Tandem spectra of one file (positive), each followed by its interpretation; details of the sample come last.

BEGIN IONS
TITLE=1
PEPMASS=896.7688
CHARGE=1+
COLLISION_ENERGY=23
599.5022 999 C39H67O4+
601.5175 137 C39H69O4+
597.4860 79 C39H65O4+
600.5059 53
263.2367 45 C18H31O+
879.7393 36
202.0893 27
261.2213 24
837.2021 22
443.4413 22
138.9500 20
381.1631 20
END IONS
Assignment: Level 3: TG 54:6 | C57H98O6 | [M+NH4]+. Elutes at 888 s.

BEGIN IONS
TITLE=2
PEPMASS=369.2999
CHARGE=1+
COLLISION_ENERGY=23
369.2993 999 C22H41O4+ precursor
127.1116 239 C8H15O+
57.0698 122 C4H9+
81.0698 64 C6H9+
99.0803 44 C6H11O+
109.1010 29 C8H13+
202.0774 21
155.1429 16 C10H19O+
145.1221 14 C8H17O2+
71.0855 13 C5H11+
225.1844 11 C14H25O2+
67.0541 10 C5H7+
327.0775 7
END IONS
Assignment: The ion is C22H41O4+. Possibly formed in the source. Elutes at 880 s.

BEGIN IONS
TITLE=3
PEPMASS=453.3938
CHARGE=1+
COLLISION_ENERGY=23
453.3931 999 C28H53O4+ precursor
81.0698 76 C6H9+
57.0698 44 C4H9+
71.0854 35 C5H11+
183.1737 35 C12H23O+
85.1011 35 C6H13+
127.1115 34 C8H15O+
155.1428 33 C10H19O+
95.0855 31 C7H11+
109.1011 29 C8H13+
228.9662 22
99.0804 21 C6H11O+
89.0596 17
61.9046 16
117.9843 14
END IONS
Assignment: The ion is C28H53O4+. Possibly formed in the source. Elutes at 884 s.

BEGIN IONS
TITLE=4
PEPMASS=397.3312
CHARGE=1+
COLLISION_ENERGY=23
397.3310 999 C24H45O4+ precursor
127.1117 121 C8H15O+
155.1431 101 C10H19O+
81.0699 87 C6H9+
57.0699 82 C4H9+
95.0855 32 C7H11+
71.0855 29 C5H11+
99.0805 24 C6H11O+
85.1012 20 C6H13+
109.1010 17 C8H13+
67.0542 10 C5H7+
225.1847 10 C14H25O2+
137.1324 9 C10H17+
253.2154 7 C16H29O2+
173.1538 6 C10H21O2+
228.9662 5
END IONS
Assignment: The ion is C24H45O4+. Likely class: Fatty Acyls. Possibly formed in the source. Elutes at 878 s.

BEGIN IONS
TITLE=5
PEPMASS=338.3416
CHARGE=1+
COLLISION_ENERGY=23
338.3416 999 C22H44NO+ precursor
321.3145 87 C22H41O+
303.3048 57 C22H39+
228.9667 36
111.1168 18 C8H15+
109.1014 18 C8H13+
256.2620 17
71.0856 14 C5H11+
95.0857 13 C7H11+
135.1168 13 C10H15+
64.0668 11
135.9731 10
END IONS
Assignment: The ion is C22H44NO+. Elutes at 893 s.

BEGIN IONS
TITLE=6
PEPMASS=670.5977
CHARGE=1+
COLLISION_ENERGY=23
481.4242 999 C30H57O4+
509.4562 959 C32H61O4+
453.3936 662 C28H53O4+
397.3303 420 C24H45O4+
102.1278 359
228.9617 350
341.1543 333
364.3608 328
159.0090 293
END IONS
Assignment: The ion is C40H80NO6+. Elutes at 874 s.

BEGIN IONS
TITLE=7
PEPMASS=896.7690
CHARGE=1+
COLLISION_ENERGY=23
599.5024 999 C39H67O4+
597.4869 124 C39H65O4+
601.5148 96
879.7442 65 C57H99O6+
202.0893 36
263.2375 33
261.2222 28
646.4904 24
263.8485 23
148.9778 22
337.2744 21
670.8268 21
262.3188 20
END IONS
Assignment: Level 3: TG 54:6 | C57H98O6 | [M+NH4]+. Elutes at 900 s.

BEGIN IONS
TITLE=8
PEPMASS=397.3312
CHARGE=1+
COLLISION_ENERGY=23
397.3311 999 C24H45O4+ precursor
127.1117 125 C8H15O+
155.1430 99 C10H19O+
81.0699 95 C6H9+
57.0699 81 C4H9+
71.0855 29 C5H11+
99.0805 23 C6H11O+
95.0856 23 C7H11+
109.1010 16 C8H13+
137.1325 15 C10H17+
85.1012 12 C6H13+
173.1535 7 C10H21O2+
225.1861 7
67.0542 6 C5H7+
END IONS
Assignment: The ion is C24H45O4+. Possibly formed in the source. Elutes at 900 s.

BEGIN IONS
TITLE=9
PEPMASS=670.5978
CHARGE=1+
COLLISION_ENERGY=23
481.4257 999 C30H57O4+
509.4576 886 C32H61O4+
453.3945 611 C28H53O4+
425.3622 497 C26H49O4+
102.1279 491
228.9630 393
233.0514 367
443.9204 347
418.7806 337
164.8047 327
567.7839 309
247.0598 306
108.0103 298
221.0690 294
END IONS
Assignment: The ion is C40H80NO6+. Elutes at 885 s.

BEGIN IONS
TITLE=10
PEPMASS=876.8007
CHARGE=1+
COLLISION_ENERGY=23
577.5182 999 C37H69O4+
603.5333 673 C39H71O4+
579.5349 128 C37H71O4+
575.5021 107 C37H67O4+
578.5220 58
576.5063 53
228.9675 39
265.2531 35
604.5331 32
602.5220 29
823.3941 29
605.5507 28
412.2158 27
578.8819 27
102.1278 26
153.8457 25
706.7294 25
164.8301 25
146.8681 24
531.7335 23
482.5521 22
732.7027 22
END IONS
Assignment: Lipid: TG 52:2 (C55H102O6, [M+NH4]+). Elutes at 875 s.

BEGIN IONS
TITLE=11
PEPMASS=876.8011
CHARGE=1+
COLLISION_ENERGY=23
577.5179 999 C37H69O4+
603.5333 599 C39H71O4+
575.5024 110 C37H67O4+
579.5315 72
578.5206 58
576.5076 53
102.1277 42 C6H16N+
604.5364 32
602.5235 29
419.0094 25
265.2530 24
183.1566 21
556.2253 21
END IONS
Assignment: Level 3: TG 52:2 | C55H102O6 | [M+NH4]+. Only the total of carbons and double bonds is known. Elutes at 889 s.

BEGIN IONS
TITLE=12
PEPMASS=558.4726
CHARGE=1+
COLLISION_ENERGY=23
89.0598 999
228.9641 850
397.3305 777 C24H45O4+
133.0856 639
325.7596 441
541.3919 426
248.9633 412
END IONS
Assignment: Likely formula C32H60O6 ([M+NH4]+, ion C32H64NO6+). Likely class: Glycerolipids. Elutes at 876 s.
Possible structures for C32H60O6 [M+NH4]+ (probability): 2,2-bis(octanoyloxymethyl)butyl decanoate, CCCCCCCCCC(=O)OCC(CC)(COC(=O)CCCCCCC)COC(=O)CCCCCCC (0.09) | something else (0.91)

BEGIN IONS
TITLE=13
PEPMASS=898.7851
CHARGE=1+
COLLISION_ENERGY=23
601.5178 999 C39H69O4+
599.5031 626 C39H67O4+
600.5066 170
603.5334 108 C39H71O4+
202.0783 105 C16H10+•
228.9665 54
881.7557 46
602.5181 31
265.2530 30
300.6958 29
263.2377 28
248.9315 26
116.0044 25
196.0257 25
203.0825 25
443.1989 25
510.7668 24
102.1282 23
254.7407 23
316.0833 22
END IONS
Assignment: [M+NH4]+ of TG 54:5, C57H100O6 (rule-based lipid annotation). Only the total of carbons and double bonds is known. Elutes at 896 s.

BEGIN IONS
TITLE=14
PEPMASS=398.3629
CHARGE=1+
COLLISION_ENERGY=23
398.3631 999 C24H48NO3+ precursor
134.1175 644 C6H16NO2+
380.3515 509 C24H46NO2+
116.1068 426 C6H14NO+
202.0777 358
127.1117 285 C8H15O+
81.0699 283 C6H9+
57.0699 256 C4H9+
155.1432 234 C10H19O+
156.1461 166
128.1150 151
323.2937 104 C21H39O2+
109.1013 71 C8H13+
95.0854 70 C7H11+
82.0731 60
264.1867 51
68.9885 49
147.9199 45
END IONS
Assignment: Likely formula C24H47NO3 ([M+H]+, ion C24H48NO3+). Elutes at 880 s.
Possible structures for C24H47NO3 [M+H]+ (probability): N,N-bis(3-hydroxypropyl)octadec-9-enamide, CCCCCCCCC=CCCCCCCCC(=O)N(CCCO)CCCO (0.24) | something else (0.76)

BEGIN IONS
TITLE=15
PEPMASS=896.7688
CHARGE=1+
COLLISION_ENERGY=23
599.5023 999 C39H67O4+
597.4871 126 C39H65O4+
601.5152 117
600.5060 44
598.4896 28
228.9686 24
879.7433 24
95.0853 23
189.1621 23
263.2375 22
388.8210 21
197.8870 21
856.3723 21
END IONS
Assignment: triacylglycerol; TG 54:6; C57H98O6; [M+NH4]+. Elutes at 877 s.

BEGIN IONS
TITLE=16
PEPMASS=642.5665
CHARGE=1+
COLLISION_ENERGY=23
481.4259 999 C30H57O4+
453.3929 707 C28H53O4+
191.1067 624 C12H15O2+
202.0895 524
425.3617 435 C26H49O4+
325.1810 370
135.0808 323 C9H11O+
228.9659 320
237.2184 282
163.8836 276
203.0703 269
418.8116 263
263.8484 251
138.0818 234
END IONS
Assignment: Best ion formula, uncertain: C38H76NO6+. Elutes at 900 s.

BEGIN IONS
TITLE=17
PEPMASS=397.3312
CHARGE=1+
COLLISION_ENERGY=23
397.3310 999 C24H45O4+ precursor
127.1117 126 C8H15O+
155.1431 96 C10H19O+
81.0699 84 C6H9+
57.0699 74 C4H9+
71.0855 32 C5H11+
95.0856 26 C7H11+
99.0805 23 C6H11O+
85.1012 17 C6H13+
109.1011 15 C8H13+
137.1324 11 C10H17+
67.0542 9 C5H7+
225.1856 7 C14H25O2+
145.1225 6 C8H17O2+
83.0856 5 C6H11+
END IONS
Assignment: The ion is C24H45O4+. Possibly formed in the source. Elutes at 889 s.

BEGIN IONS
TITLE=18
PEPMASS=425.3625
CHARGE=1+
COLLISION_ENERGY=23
425.3622 999 C26H49O4+ precursor
155.1430 96 C10H19O+
81.0698 77 C6H9+
127.1116 56 C8H15O+
57.0699 45 C4H9+
95.0855 37 C7H11+
71.0855 36 C5H11+
183.1742 27 C12H23O+
99.0803 26 C6H11O+
85.1012 19 C6H13+
109.1011 15 C8H13+
137.1324 12 C10H17+
83.0855 8 C6H11+
69.0698 7 C5H9+
228.9717 7
173.1532 7 C10H21O2+
404.3993 6
325.3708 6
END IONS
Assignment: The ion is C26H49O4+. Possibly formed in the source. Elutes at 892 s.

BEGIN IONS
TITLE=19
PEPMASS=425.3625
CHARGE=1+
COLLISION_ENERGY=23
425.3623 999 C26H49O4+ precursor
155.1431 93 C10H19O+
81.0699 67 C6H9+
127.1118 47 C8H15O+
57.0699 46 C4H9+
183.1741 36 C12H23O+
71.0856 32 C5H11+
95.0856 30 C7H11+
99.0805 18 C6H11O+
109.1011 18 C8H13+
85.1011 16 C6H13+
253.2159 12 C16H29O2+
228.9657 12
67.0543 12 C5H7+
137.1325 10 C10H17+
229.1292 8
146.0670 7
281.2473 6 C18H33O2+
157.8386 6
51.0253 5
END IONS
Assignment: The ion is C26H49O4+. Possibly formed in the source. Elutes at 881 s.

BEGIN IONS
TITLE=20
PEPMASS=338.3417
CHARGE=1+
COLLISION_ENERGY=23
338.3416 999 C22H44NO+ precursor
321.3148 105 C22H41O+
303.3051 49 C22H39+
228.9679 21
256.2624 17
109.1013 15 C8H13+
128.1069 14 C7H14NO+
135.8286 12
198.1845 12 C12H24NO+
139.9238 11
114.0916 11 C6H12NO+
293.2196 11
126.0985 10
END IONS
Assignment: The ion is C22H44NO+. Elutes at 882 s.

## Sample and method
Organism or sample type: Homo sapiens
Acquired on: Thermo Orbitrap Exploris 240
This injection: strain: HFF-hTERT fibroblasts; material: cultured fibroblast cells; treatment: mock infection; time: 72 hours post infection; infection status: Uninfected
Title: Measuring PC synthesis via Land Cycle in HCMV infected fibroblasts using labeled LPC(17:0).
